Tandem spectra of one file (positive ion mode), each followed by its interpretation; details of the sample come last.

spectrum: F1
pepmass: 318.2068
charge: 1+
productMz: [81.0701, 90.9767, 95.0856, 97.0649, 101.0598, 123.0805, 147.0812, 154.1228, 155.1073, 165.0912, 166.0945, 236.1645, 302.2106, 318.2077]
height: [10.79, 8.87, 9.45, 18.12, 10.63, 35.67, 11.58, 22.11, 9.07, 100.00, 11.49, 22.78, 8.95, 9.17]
assignment: ["C6H9+", null, "C7H11+", "C6H9O+", "C5H9O2+", "C8H11O+", "C10H11O+", "C9H16NO+", "C9H15O2+", "C10H13O2+", null, "C14H22NO2+", null, "precursor"]
Result: Ion formula C19H28NO3+; adduct and structure open. RT = 5.2 min

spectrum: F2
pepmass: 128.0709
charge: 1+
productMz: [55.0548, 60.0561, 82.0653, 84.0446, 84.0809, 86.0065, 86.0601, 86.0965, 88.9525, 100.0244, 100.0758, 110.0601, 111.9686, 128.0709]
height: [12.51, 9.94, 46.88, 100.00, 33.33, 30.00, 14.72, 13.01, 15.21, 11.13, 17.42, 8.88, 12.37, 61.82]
assignment: ["C4H7+", null, "C5H8N+", "C4H6NO+", "C5H10N+", null, "C4H8NO+", null, null, null, "C5H10NO+", "C6H8NO+", null, "precursor"]
Result: Ion formula C6H10NO2+; adduct and structure open. RT = 5.2 min.
Chance of each structure for C6H11NO3 [M+H-H2O]+: Allysine, NC(CCCC=O)C(=O)O, p=0.07 | 5-oxo-norleucine, CC(=O)CCC(N)C(=O)O, p=0.04 | 4-amino-5-oxohexanoic acid, CC(=O)C(N)CCC(=O)O, p=0.04 | not listed, p=0.85

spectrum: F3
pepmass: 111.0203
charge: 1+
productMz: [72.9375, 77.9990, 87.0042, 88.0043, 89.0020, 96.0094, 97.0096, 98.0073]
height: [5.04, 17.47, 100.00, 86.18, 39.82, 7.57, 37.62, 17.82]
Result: Not annotated. RT = 5.8 min

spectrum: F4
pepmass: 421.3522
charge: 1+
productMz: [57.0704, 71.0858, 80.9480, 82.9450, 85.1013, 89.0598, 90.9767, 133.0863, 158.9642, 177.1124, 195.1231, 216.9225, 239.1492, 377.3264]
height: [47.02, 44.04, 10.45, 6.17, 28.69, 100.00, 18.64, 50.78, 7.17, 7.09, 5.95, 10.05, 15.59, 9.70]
assignment: ["C4H9+", "C5H11+", null, null, "C6H13+", null, null, null, null, null, "C8H19O5+", null, "C10H23O6+", null]
Result: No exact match. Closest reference: Laureth-5, CCCCCCCCCCCCOCCOCCOCCOCCOCCO ([M+H]+ 407.3367), shifted by +14.0157 (+CH2). 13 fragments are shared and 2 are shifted. Likely C23H48O6, observed as [M+H]+. Treat the relationship as a lead only. RT = 6.0 min

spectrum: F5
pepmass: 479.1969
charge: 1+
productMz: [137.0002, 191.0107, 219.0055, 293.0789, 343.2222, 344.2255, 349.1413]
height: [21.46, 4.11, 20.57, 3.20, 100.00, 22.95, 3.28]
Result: No confident match or formula. RT = 6.1 min

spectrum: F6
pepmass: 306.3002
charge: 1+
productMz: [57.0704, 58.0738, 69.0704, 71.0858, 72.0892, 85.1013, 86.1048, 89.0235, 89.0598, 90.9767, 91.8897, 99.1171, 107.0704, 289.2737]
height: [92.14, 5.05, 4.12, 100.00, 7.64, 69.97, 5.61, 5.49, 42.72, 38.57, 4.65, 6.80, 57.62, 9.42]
assignment: ["C4H9+", null, "C5H9+", "C5H11+", null, "C6H13+", null, null, null, null, null, "C7H15+", "C4H11O3+", "C17H37O3+"]
Result: Ion C17H40NO3+, likely [M+NH4]+ of C17H36O3; structure open. Likely class: Organooxygen compounds. RT = 6.1 min.
Chance of each structure for C17H36O3 [M+NH4]+: 2-(2-tridecoxyethoxy)ethanol, CCCCCCCCCCCCCOCCOCCO, p=0.16 | not listed, p=0.84

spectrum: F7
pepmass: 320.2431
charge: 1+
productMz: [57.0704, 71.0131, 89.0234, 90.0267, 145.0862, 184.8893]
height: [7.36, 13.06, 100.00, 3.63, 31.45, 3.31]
assignment: ["C4H9+", "C3H3O2+", "C3H5O3+", null, "C7H13O3+", null]
Result: Ion formula C16H34NO5+; adduct and structure open. RT = 6.2 min

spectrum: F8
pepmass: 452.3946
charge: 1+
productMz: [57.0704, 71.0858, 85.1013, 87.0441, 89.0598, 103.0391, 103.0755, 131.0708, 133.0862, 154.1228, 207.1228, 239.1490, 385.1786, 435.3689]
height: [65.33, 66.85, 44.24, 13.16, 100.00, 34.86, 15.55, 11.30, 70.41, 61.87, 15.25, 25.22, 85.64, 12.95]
assignment: ["C4H9+", "C5H11+", "C6H13+", "C4H7O2+", null, "C4H7O3+", "C5H11O2+", "C6H11O3+", null, "C9H16NO+", "C9H19O5+", "C10H23O6+", null, "C24H51O6+"]
Result: Ion formula C24H54NO6+; adduct and structure open. Likely class: Organooxygen compounds. RT = 6.2 min

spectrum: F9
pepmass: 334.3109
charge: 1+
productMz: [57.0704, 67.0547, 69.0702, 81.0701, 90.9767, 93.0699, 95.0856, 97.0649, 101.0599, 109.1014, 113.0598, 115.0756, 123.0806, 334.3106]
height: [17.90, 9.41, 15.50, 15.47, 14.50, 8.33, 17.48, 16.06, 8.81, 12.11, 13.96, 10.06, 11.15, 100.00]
assignment: ["C4H9+", "C5H7+", "C5H9+", "C6H9+", null, "C7H9+", "C7H11+", "C6H9O+", null, "C8H13+", null, null, "C8H11O+", "precursor"]
Result: Ion formula C22H40NO+; adduct and structure open. RT = 7.0 min
